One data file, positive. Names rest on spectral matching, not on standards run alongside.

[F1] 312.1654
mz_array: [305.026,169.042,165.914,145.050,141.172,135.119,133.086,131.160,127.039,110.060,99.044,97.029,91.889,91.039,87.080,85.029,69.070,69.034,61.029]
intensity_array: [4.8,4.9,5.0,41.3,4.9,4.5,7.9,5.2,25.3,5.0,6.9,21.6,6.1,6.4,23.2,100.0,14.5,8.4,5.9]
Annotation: Ion C12H26NO8+, likely [M+NH4]+ of C12H22O8; structure open. Estimated probability 0.96. Retention time: 1.6 min.

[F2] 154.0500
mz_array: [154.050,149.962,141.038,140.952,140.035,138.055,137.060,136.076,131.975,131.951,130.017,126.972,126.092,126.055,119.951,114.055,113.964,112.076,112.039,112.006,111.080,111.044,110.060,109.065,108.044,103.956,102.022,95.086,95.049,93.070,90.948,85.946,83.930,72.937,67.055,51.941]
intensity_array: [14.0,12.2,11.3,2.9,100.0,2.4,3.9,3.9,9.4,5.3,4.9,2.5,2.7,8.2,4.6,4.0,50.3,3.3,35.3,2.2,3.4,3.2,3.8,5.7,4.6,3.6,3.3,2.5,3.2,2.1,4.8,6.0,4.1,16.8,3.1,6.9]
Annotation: Fragment formulas: 140.035 C6H6NO3+, 112.039 C5H6NO2+. Ion C7H8NO3+, likely [M+H]+ of C7H7NO3; structure open. Estimated probability 0.95. Retention time: 1.6 min.
Candidates for C7H7NO3 [M+H]+, with the chance of each: methyl 5-hydroxypyridine-2-carboxylate, COC(=O)c1ccc(O)cn1, p=0.07; methyl 3-hydroxypyridine-2-carboxylate, COC(=O)c1ncccc1O, p=0.05; something else, p=0.88

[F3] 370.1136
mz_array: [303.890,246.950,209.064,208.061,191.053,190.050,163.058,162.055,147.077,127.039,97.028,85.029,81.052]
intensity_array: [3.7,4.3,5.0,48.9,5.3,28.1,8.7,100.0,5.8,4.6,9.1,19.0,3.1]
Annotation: Fragments: 208.061 C10H10NO4+, 190.050 C10H8NO3+, 162.055 C9H8NO2+, 85.029 C4H5O2+. Ion C16H20NO9+, likely [M+H]+ of C16H19NO9; structure open. Likely class: Indoles and derivatives. Estimated probability 0.99. Retention time: 1.7 min.
Candidates for C16H19NO9 [M+H]+, with the chance of each: 7-hydroxy-2-oxindole-3-acetic acid beta-glucoside, O=C(O)CC1C(=O)Nc2c(OC3OC(CO)C(O)C(O)C3O)cccc21, p=0.15; something else, p=0.85

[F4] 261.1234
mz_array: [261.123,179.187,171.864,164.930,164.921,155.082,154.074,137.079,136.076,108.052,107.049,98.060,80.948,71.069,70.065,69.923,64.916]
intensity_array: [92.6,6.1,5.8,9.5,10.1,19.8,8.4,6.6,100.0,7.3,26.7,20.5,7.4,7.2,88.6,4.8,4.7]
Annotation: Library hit: cyclo(tyrosyl-prolyl); C14H16N2O3; [M+H]+; O=C1C(Cc2ccc(O)cc2)N=C(O)C2CCCN12. Belongs to Carboxylic acids and derivatives. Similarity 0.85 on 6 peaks. Retention time: 1.8 min.

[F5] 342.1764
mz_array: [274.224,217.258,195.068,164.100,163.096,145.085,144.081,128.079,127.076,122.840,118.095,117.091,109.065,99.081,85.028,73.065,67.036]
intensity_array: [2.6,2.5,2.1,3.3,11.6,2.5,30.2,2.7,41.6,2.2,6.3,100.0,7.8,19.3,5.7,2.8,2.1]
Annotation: Fragment formulas: 127.076 C7H11O2+, 117.091 C6H13O2+, 99.081 C6H11O+. The ion is C13H28NO9+. Likely class: Fatty Acyls. Estimated probability 0.99. Retention time: 1.9 min.

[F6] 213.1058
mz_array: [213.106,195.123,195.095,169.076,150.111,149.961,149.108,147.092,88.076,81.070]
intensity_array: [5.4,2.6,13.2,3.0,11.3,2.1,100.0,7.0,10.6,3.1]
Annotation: Fragment formulas: 195.095 C10H15N2S+, 149.108 C9H13N2+, 147.092 C9H11N2+, 88.076 C4H10NO+. Ion C10H17N2OS+, likely [M+H]+ of C10H16N2OS; structure open. Estimated probability 0.97. Retention time: 2.0 min.

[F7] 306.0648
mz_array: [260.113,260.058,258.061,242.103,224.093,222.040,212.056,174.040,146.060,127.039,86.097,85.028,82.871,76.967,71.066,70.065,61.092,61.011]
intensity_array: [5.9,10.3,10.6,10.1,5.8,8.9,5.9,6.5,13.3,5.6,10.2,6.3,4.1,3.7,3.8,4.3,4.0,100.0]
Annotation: Peaks explained: 258.061 C10H12NO7+, 146.060 C9H8NO+, 61.011 C2H5S+. Best formula C11H15NO7S as [M+H]+; not identified further. Retention time: 2.1 min.

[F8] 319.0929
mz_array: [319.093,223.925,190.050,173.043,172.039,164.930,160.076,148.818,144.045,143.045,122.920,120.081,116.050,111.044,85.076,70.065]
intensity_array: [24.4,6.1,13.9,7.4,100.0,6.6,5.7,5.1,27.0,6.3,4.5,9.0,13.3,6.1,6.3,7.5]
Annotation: Assigned ions: 172.039 C10H6NO2+, 144.045 C9H6NO+. Ion C15H15N2O6+, likely [M+H]+ of C15H14N2O6; structure open. Likely class: Carboxylic acids and derivatives. Estimated probability 0.94. Retention time: 2.1 min.
Candidates for C15H14N2O6 [M+H]+, with the chance of each: N#CC(=Cc1ccc(O)cc1)C(=O)NC(CCC(=O)O)C(=O)O (in silico), p=0.12; O=C(O)CCC(NC(=O)c1cc(=O)[nH]c2ccccc12)C(=O)O (in silico), p=0.07; something else, p=0.81

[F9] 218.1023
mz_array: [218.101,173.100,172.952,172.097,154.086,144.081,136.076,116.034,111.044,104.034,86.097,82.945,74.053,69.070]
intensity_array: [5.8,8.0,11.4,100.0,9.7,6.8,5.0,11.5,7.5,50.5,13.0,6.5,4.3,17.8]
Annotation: Assigned ions: 172.097 C8H14NO3+, 104.034 C3H6NO3+. Ion C9H16NO5+, likely [M+H]+ of C9H15NO5; structure open. Likely class: Carboxylic acids and derivatives. Estimated probability 0.97. Retention time: 2.2 min.
Candidates for C9H15NO5 [M+H]+, with the chance of each: 2-[(2-carboxyacetyl)amino]-3-methylpentanoic acid, CCC(C)C(NC(=O)CC(=O)O)C(=O)O (in silico), p=0.19; something else, p=0.81

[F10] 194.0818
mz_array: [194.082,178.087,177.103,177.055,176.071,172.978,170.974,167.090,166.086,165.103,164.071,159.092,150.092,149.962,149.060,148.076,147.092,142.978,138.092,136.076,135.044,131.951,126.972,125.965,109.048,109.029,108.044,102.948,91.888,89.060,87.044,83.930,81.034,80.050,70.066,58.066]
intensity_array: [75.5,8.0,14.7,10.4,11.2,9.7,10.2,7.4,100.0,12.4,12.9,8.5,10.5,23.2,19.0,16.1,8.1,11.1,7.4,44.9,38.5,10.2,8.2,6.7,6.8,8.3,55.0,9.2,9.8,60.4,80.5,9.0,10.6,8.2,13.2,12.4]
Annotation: Peaks explained: 166.086 C9H12NO2+, 136.076 C8H10NO+, 135.044 C8H7O2+, 108.044 C6H6NO+, 89.060 C4H9O2+, 87.044 C4H7O2+. The ion is C10H12NO3+. Estimated probability 0.91. Retention time: 2.3 min.

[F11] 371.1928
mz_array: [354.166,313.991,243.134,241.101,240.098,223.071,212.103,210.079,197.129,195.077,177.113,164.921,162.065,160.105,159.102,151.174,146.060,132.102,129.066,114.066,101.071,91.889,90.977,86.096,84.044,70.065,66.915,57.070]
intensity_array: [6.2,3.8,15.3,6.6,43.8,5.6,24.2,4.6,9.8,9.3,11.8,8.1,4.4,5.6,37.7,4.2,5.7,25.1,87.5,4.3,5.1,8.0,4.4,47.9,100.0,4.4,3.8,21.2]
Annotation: Assigned ions: 129.066 C5H9N2O2+, 84.044 C4H6NO+. Ion C16H27N4O6+, likely [M+H]+ of C16H26N4O6; structure open. Estimated probability 0.79. Retention time: 2.3 min.
Candidates for C16H26N4O6 [M+H]+, with the chance of each: CC(C)CC(NC(=O)C(CCC(N)=O)NC(=O)C1CCC(=O)N1)C(=O)O (in silico), p=0.09; CCC(C)C(NC(=O)C(CCC(N)=O)NC(=O)C1CCC(=O)N1)C(=O)O (in silico), p=0.03; something else, p=0.88

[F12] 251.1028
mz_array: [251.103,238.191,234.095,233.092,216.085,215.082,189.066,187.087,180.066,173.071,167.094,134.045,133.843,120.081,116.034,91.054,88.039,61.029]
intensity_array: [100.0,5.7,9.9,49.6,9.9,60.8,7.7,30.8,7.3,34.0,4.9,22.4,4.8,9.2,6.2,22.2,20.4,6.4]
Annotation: Peaks explained: 233.092 C12H13N2O3+, 215.082 C12H11N2O2+, 187.087 C11H11N2O+, 173.071 C10H9N2O+. Ion C12H15N2O4+, likely [M+H]+ of C12H14N2O4; structure open. Estimated probability 0.72. Retention time: 2.3 min.

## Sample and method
Source: Mus musculus
Instrument: Q Exactive
Run details: blank or medium control
Material: feces
Title: Mono-Colonized GF Reporter Mice
